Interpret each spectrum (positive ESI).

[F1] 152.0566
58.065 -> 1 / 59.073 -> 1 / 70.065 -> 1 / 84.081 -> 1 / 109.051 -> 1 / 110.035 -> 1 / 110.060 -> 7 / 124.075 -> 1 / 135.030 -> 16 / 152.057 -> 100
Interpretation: Composition C5H6N5O+; not identified further. Retention time: 145 s.
Peak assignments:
m/z 152.057 C5H6N5O+ precursor
m/z 135.030 C5H3N4O+ (loss of NH3)
m/z 110.035 C4H4N3O+ (loss of CH2N2)
m/z 109.051 C4H5N4+ (loss of HNCO)

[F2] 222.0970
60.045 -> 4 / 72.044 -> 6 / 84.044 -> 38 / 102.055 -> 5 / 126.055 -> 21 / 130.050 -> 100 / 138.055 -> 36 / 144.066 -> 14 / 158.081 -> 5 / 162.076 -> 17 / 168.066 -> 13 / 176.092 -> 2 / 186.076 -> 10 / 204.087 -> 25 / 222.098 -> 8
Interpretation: Ion C8H16NO6+, likely [M+H]+ of C8H15NO6; structure open. Class: Carboxylic acids and derivatives. Retention time: 116 s.
Ranked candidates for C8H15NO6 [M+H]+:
28% 2-amino-5-(1,3-dihydroxypropan-2-yloxy)-5-oxopentanoic acid, NC(CCC(=O)OC(CO)CO)C(=O)O
3% CC(NC(CCC(=O)O)C(=O)O)C(O)O (in silico)
3% 2-amino-5-(2,3-dihydroxypropoxy)-5-oxopentanoic acid, NC(CCC(=O)OCC(O)CO)C(=O)O (in silico)
66% not listed
Peak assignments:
m/z 222.098 C8H16NO6+ precursor
m/z 204.087 C8H14NO5+ (loss of H2O)
m/z 186.076 C8H12NO4+ (loss of 2 H2O)
m/z 168.066 C8H10NO3+ (loss of 3 H2O)
m/z 162.076 C6H12NO4+ (loss of C2H4O2)
m/z 158.081 C7H12NO3+ (loss of CH2O2 + H2O)
m/z 144.066 C6H10NO3+ (loss of C2H6O3)
m/z 138.055 C7H8NO2+ (loss of CH8O4)
m/z 130.050 C5H8NO3+ (loss of C3H8O3)
m/z 126.055 C6H8NO2+ (loss of C2H8O4)
m/z 102.055 C4H8NO2+
m/z 84.044 C4H6NO+
m/z 72.044 C3H6NO+
m/z 60.045 C2H6NO+

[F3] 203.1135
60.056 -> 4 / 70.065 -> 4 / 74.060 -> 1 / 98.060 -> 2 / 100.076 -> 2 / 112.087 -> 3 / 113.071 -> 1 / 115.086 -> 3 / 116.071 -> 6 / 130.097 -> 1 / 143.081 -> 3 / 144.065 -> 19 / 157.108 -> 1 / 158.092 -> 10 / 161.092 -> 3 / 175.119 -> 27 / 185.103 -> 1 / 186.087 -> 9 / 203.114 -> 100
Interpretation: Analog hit: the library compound | CCC(=O)NC(CCCN=C(N)N)C(=O)O | [M+H]+ | delta -28.0313 | -C2H4. (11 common, 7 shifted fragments) Ion C7H15N4O3+, neutral C7H14N4O3. Treat the relationship as a lead only. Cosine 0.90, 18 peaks. Retention time: 140 s.
Peak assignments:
m/z 203.114 C7H15N4O3+ precursor
m/z 186.087 C7H12N3O3+ (loss of NH3)
m/z 185.103 C7H13N4O2+ (loss of H2O)
m/z 175.119 C6H15N4O2+ (loss of CO)
m/z 161.092 C6H13N2O3+ (loss of CH2N2)
m/z 158.092 C6H12N3O2+ (loss of CH3NO)
m/z 157.108 C6H13N4O+ (loss of CH2O2)
m/z 144.065 C6H10NO3+ (loss of CH5N3)
m/z 143.081 C6H11N2O2+ (loss of CH4N2O)
m/z 130.097 C5H12N3O+ (loss of C2H3NO2)
m/z 116.071 C5H10NO2+ (loss of C2H5N3O)
m/z 115.086 C5H11N2O+ (loss of C2H4N2O2)
m/z 113.071 C5H9N2O+ (loss of C2H6N2O2)
m/z 112.087 C5H10N3+ (loss of C2H5NO3)
m/z 100.076 C5H10NO+
m/z 98.060 C5H8NO+
m/z 74.060 C3H8NO+
m/z 70.065 C4H8N+

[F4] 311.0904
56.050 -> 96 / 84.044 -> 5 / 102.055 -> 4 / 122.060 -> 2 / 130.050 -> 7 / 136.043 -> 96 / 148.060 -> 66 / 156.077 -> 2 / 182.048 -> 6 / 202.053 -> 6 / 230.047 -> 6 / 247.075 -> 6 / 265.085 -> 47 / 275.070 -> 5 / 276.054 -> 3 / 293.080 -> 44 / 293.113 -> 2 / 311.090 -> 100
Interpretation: Ion C10H19N2O7S+, likely [M+H]+ of C10H18N2O7S; structure open. Class: Carboxylic acids and derivatives. Retention time: 146 s.
Ranked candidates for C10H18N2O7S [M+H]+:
24% CS(=O)(=O)CCC(N)C(=O)NC(CCC(=O)O)C(=O)O (in silico)
76% not listed
Peak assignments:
m/z 311.090 C10H19N2O7S+ precursor
m/z 293.080 C10H17N2O6S+ (loss of H2O)
m/z 275.070 C10H15N2O5S+ (loss of 2 H2O)
m/z 265.085 C9H17N2O5S+ (loss of CH2O2)
m/z 247.075 C9H15N2O4S+ (loss of CH2O2 + H2O)
m/z 230.047 C9H12NO4S+ (loss of CH7NO3)
m/z 202.053 C8H12NO3S+
m/z 182.048 C5H12NO4S+
m/z 148.060 C5H10NO4+
m/z 136.043 C4H10NO2S+
m/z 130.050 C5H8NO3+
m/z 102.055 C4H8NO2+
m/z 84.044 C4H6NO+
m/z 56.050 C3H6N+

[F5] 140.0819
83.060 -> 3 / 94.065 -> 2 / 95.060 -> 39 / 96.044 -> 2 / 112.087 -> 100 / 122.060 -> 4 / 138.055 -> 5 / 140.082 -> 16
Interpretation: Ion C6H10N3O+, likely [M+H]+ of C6H9N3O; structure open. Retention time: 122 s.
Ranked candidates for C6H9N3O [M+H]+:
46% N-[2-(1H-imidazol-5-yl)ethyl]formamide, O=CNCCc1cnc[nH]1
54% not listed
Peak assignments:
m/z 140.082 C6H10N3O+ precursor
m/z 112.087 C5H10N3+ (loss of CO)
m/z 95.060 C5H7N2+ (loss of CH3NO)

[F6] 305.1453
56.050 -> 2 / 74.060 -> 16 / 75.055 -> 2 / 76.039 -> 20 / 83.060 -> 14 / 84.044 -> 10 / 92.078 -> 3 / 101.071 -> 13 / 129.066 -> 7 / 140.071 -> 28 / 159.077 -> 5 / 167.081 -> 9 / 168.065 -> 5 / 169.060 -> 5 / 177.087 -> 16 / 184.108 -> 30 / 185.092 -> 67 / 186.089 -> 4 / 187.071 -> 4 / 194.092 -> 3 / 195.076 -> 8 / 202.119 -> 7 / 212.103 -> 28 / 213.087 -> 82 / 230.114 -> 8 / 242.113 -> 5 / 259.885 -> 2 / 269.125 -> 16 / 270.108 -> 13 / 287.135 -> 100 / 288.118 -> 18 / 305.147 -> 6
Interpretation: Ion C11H21N4O6+, likely [M+H]+ of C11H20N4O6; structure open. Class: Carboxylic acids and derivatives. Retention time: 124 s.
Ranked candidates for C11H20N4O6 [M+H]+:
44% Gln-Thr-Gly, CC(O)C(NC(=O)C(N)CCC(N)=O)C(=O)NCC(=O)O
56% not listed
Peak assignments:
m/z 305.147 C11H21N4O6+ precursor
m/z 287.135 C11H19N4O5+ (loss of H2O)
m/z 270.108 C11H16N3O5+ (loss of H2O + NH3)
m/z 269.125 C11H17N4O4+ (loss of 2 H2O)
m/z 242.113 C10H16N3O4+ (loss of CH5NO2)
m/z 230.114 C9H16N3O4+ (loss of C2H5NO2)
m/z 213.087 C9H13N2O4+ (loss of C2H8N2O2)
m/z 212.103 C9H14N3O3+ (loss of C2H7NO3)
m/z 202.119 C8H16N3O3+
m/z 195.076 C9H11N2O3+
m/z 185.092 C8H13N2O3+
m/z 184.108 C8H14N3O2+
m/z 177.087 C6H13N2O4+
m/z 168.065 C8H10NO3+
m/z 167.081 C8H11N2O2+
m/z 159.077 C6H11N2O3+
m/z 140.071 C7H10NO2+
m/z 129.066 C5H9N2O2+
m/z 101.071 C4H9N2O+
m/z 84.044 C4H6NO+
m/z 83.060 C4H7N2+
m/z 76.039 C2H6NO2+
m/z 74.060 C3H8NO+

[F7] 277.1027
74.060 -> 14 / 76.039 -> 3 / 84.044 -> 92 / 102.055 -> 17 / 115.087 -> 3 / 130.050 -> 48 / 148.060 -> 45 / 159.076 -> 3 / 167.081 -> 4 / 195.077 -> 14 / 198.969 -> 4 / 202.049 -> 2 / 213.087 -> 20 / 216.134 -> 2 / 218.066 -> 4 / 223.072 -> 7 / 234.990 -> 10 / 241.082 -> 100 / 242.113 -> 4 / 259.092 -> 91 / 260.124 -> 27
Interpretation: Ion C10H17N2O7+, likely [M+H]+ of C10H16N2O7; structure open. Class: Carboxylic acids and derivatives. Retention time: 127 s.
Ranked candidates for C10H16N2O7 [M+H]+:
19% Glu-glu, NC(CCC(=O)O)C(=O)NC(CCC(=O)O)C(=O)O
4% .gamma.-Glutamyl-L-glutamic Acid, NC(CCC(=O)NC(CCC(=O)O)C(=O)O)C(=O)O
77% not listed
Peak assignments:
m/z 259.092 C10H15N2O6+ (loss of H2O)
m/z 241.082 C10H13N2O5+ (loss of 2 H2O)
m/z 223.072 C10H11N2O4+ (loss of 3 H2O)
m/z 213.087 C9H13N2O4+ (loss of CH2O2 + H2O)
m/z 195.077 C9H11N2O3+ (loss of CH6O4)
m/z 148.060 C5H10NO4+
m/z 130.050 C5H8NO3+
m/z 102.055 C4H8NO2+
m/z 84.044 C4H6NO+
m/z 74.060 C3H8NO+

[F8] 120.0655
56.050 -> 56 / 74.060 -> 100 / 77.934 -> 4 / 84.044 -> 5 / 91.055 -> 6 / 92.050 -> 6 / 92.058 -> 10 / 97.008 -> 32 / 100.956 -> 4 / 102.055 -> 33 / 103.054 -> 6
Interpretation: Putatively threonine (C4H9NO3, [M+H]+): CC(O)C(N)C(=O)O. Belongs to Carboxylic acids and derivatives. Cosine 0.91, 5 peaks. Retention time: 145 s.
Peak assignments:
m/z 102.055 C4H8NO2+ (loss of H2O)
m/z 84.044 C4H6NO+ (loss of 2 H2O)
m/z 74.060 C3H8NO+ (loss of CH2O2)
m/z 56.050 C3H6N+ (loss of CH2O2 + H2O)

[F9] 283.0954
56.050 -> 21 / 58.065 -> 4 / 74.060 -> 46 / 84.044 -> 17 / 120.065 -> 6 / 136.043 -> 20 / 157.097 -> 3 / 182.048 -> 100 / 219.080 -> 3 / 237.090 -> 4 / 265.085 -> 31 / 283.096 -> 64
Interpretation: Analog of Thr-Met (CSCCC(NC(=O)C(N)C(C)O)C(=O)O); mass difference +31.9898, +O2. 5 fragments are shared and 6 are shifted. That gives C9H18N2O6S ([M+H]+). Treat the relationship as a lead only. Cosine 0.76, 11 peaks. Retention time: 116 s.
Peak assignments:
m/z 283.096 C9H19N2O6S+ precursor
m/z 265.085 C9H17N2O5S+ (loss of H2O)
m/z 237.090 C8H17N2O4S+ (loss of CH2O2)
m/z 219.080 C8H15N2O3S+ (loss of CH2O2 + H2O)
m/z 182.048 C5H12NO4S+
m/z 157.097 C7H13N2O2+
m/z 136.043 C4H10NO2S+
m/z 84.044 C4H6NO+
m/z 74.060 C3H8NO+
m/z 58.065 C3H8N+
m/z 56.050 C3H6N+

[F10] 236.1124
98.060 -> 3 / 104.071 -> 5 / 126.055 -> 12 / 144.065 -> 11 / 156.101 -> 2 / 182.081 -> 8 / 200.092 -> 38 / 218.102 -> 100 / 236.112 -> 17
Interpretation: Ion C9H18NO6+, likely [M+H]+ of C9H17NO6; structure open. Class: Carboxylic acids and derivatives. Retention time: 150 s.
Peak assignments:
m/z 236.112 C9H18NO6+ precursor
m/z 218.102 C9H16NO5+ (loss of H2O)
m/z 200.092 C9H14NO4+ (loss of 2 H2O)
m/z 182.081 C9H12NO3+ (loss of 3 H2O)
m/z 144.065 C6H10NO3+ (loss of C3H8O3)
m/z 126.055 C6H8NO2+
m/z 104.071 C4H10NO2+

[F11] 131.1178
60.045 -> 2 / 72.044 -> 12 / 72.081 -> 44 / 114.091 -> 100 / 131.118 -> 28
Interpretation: [M+H]+ of C6H14N2O: N-acetylputrescine, CC(=O)NCCCCN. Class: Carboximidic acids and derivatives. Retention time: 131 s.
Ranked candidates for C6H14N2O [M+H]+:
100% N-acetylputrescine, CC(=O)NCCCCN
0% not listed
Peak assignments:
m/z 131.118 C6H15N2O+ precursor
m/z 114.091 C6H12NO+ (loss of NH3)
m/z 72.081 C4H10N+ (loss of C2H5NO)
m/z 72.044 C3H6NO+ (loss of C3H9N)

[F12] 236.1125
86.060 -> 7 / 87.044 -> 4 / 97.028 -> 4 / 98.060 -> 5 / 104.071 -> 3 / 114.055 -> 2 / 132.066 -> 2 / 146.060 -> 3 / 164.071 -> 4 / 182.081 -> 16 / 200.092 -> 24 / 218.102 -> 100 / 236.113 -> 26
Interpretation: Ion C9H18NO6+, likely [M+H]+ of C9H17NO6; structure open. Retention time: 114 s.
Peak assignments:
m/z 236.113 C9H18NO6+ precursor
m/z 218.102 C9H16NO5+ (loss of H2O)
m/z 200.092 C9H14NO4+ (loss of 2 H2O)
m/z 182.081 C9H12NO3+ (loss of 3 H2O)
m/z 98.060 C5H8NO+
m/z 97.028 C5H5O2+
m/z 87.044 C4H7O2+
m/z 86.060 C4H8NO+

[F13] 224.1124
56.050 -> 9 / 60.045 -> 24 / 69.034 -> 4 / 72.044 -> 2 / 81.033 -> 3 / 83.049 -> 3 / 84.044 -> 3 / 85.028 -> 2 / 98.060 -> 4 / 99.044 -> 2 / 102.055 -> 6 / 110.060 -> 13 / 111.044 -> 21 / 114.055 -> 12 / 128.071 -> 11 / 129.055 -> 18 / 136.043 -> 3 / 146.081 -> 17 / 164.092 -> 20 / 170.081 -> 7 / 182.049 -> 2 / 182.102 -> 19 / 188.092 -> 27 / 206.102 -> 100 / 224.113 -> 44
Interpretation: Ion C8H18NO6+, likely [M+H]+ of C8H17NO6; structure open. Class: Organooxygen compounds. Retention time: 117 s.
Ranked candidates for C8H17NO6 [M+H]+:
45% N-(1,3,4,5,6-pentahydroxyhexan-2-yl)acetamide, CC(=O)NC(CO)C(O)C(O)C(O)CO
10% N-[(2S,3R,4R,5R)-2,3,4,5,6-pentahydroxyhexyl]acetamide, CC(=O)NCC(O)C(O)C(O)C(O)CO
4% CC(=O)NC(CO)C(O)C(CO)OCO
41% not listed
Peak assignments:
m/z 224.113 C8H18NO6+ precursor
m/z 206.102 C8H16NO5+ (loss of H2O)
m/z 188.092 C8H14NO4+ (loss of 2 H2O)
m/z 182.102 C6H16NO5+ (loss of C2H2O)
m/z 170.081 C8H12NO3+ (loss of 3 H2O)
m/z 164.092 C6H14NO4+ (loss of C2H4O2)
m/z 146.081 C6H12NO3+ (loss of C2H6O3)
m/z 129.055 C6H9O3+ (loss of C2H9NO3)
m/z 128.071 C6H10NO2+ (loss of C2H8O4)
m/z 114.055 C5H8NO2+
m/z 111.044 C6H7O2+
m/z 110.060 C6H8NO+
m/z 102.055 C4H8NO2+
m/z 60.045 C2H6NO+
m/z 56.050 C3H6N+

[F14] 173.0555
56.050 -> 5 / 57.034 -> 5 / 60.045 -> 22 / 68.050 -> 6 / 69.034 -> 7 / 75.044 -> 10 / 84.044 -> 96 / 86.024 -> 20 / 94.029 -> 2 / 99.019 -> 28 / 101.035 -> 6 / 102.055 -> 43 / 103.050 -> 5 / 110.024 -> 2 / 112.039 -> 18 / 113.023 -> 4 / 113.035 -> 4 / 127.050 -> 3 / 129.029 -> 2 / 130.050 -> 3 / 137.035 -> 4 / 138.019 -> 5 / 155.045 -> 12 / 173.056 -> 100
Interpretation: Composition C6H9N2O4+; not identified further. Retention time: 113 s.
Peak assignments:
m/z 173.056 C6H9N2O4+ precursor
m/z 155.045 C6H7N2O3+ (loss of H2O)
m/z 138.019 C6H4NO3+ (loss of H2O + NH3)
m/z 113.035 C4H5N2O2+ (loss of C2H4O2)
m/z 113.023 C5H5O3+ (loss of CH4N2O)
m/z 112.039 C5H6NO2+ (loss of CH3NO2)
m/z 103.050 C3H7N2O2+ (loss of C3H2O2)
m/z 102.055 C4H8NO2+ (loss of C2HNO2)
m/z 101.035 C3H5N2O2+ (loss of C3H4O2)
m/z 99.019 C3H3N2O2+ (loss of C3H6O2)
m/z 86.024 C3H4NO2+ (loss of C3H5NO2)
m/z 84.044 C4H6NO+ (loss of C2H3NO3)
m/z 75.044 C3H7O2+ (loss of C3H2N2O2)
m/z 69.034 C4H5O+
m/z 68.050 C4H6N+
m/z 60.045 C2H6NO+
m/z 57.034 C3H5O+
m/z 56.050 C3H6N+

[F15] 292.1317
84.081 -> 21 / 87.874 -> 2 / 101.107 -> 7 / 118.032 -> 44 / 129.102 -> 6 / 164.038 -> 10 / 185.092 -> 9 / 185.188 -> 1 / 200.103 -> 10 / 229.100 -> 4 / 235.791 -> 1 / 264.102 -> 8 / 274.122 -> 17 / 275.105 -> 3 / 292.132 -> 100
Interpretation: Tentative composition C11H22N3O4S+. Retention time: 147 s.
Peak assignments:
m/z 292.132 C11H22N3O4S+ precursor
m/z 275.105 C11H19N2O4S+ (loss of NH3)
m/z 274.122 C11H20N3O3S+ (loss of H2O)
m/z 264.102 C9H18N3O4S+ (loss of C2H4)
m/z 229.100 C10H17N2O2S+ (loss of CH5NO2)
m/z 200.103 C8H14N3O3+ (loss of C3H8OS)
m/z 185.092 C8H13N2O3+
m/z 164.038 C5H10NO3S+
m/z 129.102 C6H13N2O+
m/z 118.032 C4H8NOS+
m/z 101.107 C5H13N2+
m/z 84.081 C5H10N+

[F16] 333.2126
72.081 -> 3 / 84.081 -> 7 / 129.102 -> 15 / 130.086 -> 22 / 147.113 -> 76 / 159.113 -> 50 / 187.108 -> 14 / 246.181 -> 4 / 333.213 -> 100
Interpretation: Ion C14H29N4O5+, likely [M+H]+ of C14H28N4O5; structure open. Class: Polypeptides. Retention time: 131 s.
Ranked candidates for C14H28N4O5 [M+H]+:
45% serylvalyllysine, CC(C)C(NC(=O)C(N)CO)C(=O)NC(CCCCN)C(=O)O
55% not listed
Peak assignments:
m/z 333.213 C14H29N4O5+ precursor
m/z 246.181 C11H24N3O3+ (loss of C3H5NO2)
m/z 187.108 C8H15N2O3+
m/z 159.113 C7H15N2O2+
m/z 147.113 C6H15N2O2+
m/z 130.086 C6H12NO2+
m/z 129.102 C6H13N2O+
m/z 84.081 C5H10N+
m/z 72.081 C4H10N+

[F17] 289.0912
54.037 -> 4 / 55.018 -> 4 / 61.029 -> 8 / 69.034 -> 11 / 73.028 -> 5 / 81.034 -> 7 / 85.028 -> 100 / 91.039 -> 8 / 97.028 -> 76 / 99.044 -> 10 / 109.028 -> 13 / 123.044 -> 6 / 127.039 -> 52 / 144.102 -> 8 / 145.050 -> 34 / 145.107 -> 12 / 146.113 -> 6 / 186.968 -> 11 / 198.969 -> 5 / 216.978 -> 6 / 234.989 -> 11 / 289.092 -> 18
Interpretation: Composition C12H17O8+; not identified further. Retention time: 126 s.
Peak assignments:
m/z 289.092 C12H17O8+ precursor
m/z 145.050 C6H9O4+
m/z 127.039 C6H7O3+
m/z 123.044 C7H7O2+
m/z 109.028 C6H5O2+
m/z 99.044 C5H7O2+
m/z 97.028 C5H5O2+
m/z 91.039 C3H7O3+
m/z 85.028 C4H5O2+
m/z 81.034 C5H5O+
m/z 73.028 C3H5O2+
m/z 69.034 C4H5O+
m/z 61.029 C2H5O2+
m/z 55.018 C3H3O+

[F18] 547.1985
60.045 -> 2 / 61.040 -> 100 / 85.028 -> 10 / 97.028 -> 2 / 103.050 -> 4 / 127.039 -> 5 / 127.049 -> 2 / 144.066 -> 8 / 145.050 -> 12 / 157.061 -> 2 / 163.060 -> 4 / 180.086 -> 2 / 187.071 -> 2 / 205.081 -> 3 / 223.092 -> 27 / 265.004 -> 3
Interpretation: Composition C19H35N2O16+; not identified further. Class: Organooxygen compounds. Retention time: 131 s.
Peak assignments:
m/z 223.092 C7H15N2O6+
m/z 145.050 C6H9O4+
m/z 144.066 C6H10NO3+
m/z 127.039 C6H7O3+
m/z 103.050 C3H7N2O2+
m/z 85.028 C4H5O2+

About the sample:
Organism or sample type: Homo sapiens
Run details: material: vaginal fluid; method: LC-MS/MS positive, data-dependent MS2 setting IE0
Project: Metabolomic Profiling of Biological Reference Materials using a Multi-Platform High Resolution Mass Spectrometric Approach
Tags: Metabolomics, Biofluid
